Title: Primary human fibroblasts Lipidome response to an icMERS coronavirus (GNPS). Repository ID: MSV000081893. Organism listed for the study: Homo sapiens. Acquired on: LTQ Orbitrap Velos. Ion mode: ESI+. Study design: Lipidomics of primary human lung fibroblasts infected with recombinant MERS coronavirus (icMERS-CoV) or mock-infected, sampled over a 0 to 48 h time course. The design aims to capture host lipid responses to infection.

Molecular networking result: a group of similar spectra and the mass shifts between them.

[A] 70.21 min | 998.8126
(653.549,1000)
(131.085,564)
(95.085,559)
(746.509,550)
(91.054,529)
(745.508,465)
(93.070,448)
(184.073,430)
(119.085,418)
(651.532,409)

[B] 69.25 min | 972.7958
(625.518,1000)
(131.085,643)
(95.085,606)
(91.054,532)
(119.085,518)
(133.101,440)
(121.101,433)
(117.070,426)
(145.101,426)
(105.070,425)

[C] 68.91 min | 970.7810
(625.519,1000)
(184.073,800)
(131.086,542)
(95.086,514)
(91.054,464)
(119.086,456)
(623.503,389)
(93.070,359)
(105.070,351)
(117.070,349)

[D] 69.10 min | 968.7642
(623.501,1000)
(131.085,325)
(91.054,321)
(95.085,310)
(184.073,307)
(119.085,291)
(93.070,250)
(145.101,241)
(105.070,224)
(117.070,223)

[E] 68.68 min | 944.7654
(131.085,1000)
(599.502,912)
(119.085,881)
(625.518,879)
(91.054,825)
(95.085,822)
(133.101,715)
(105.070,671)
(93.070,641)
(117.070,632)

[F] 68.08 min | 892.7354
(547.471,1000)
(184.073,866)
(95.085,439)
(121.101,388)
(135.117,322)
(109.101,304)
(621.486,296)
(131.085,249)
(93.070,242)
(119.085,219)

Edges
D to C: +2.017, +H2
C to B: +2.015, +H2
E to C: +26.016, +C2H2
C to A: +28.032, +C2H4
F to C: +78.046, +C6H6

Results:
C: Lipid TG 60:11 (C63H100O6, [M+NH4]+), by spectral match.
D: Lipid: TG 60:12 (C63H98O6, [M+NH4]+).
B: triacylglycerol; TG 60:10; C63H102O6; [M+NH4]+. Sum composition; the individual chains are not resolved.
E: [M+NH4]+ of TG 58:10, C61H98O6 (rule-based lipid annotation).
A: [M+NH4]+ of TG 62:11, C65H104O6 (rule-based lipid annotation).
F: Lipid: TG 54:8 (C57H94O6, [M+NH4]+).
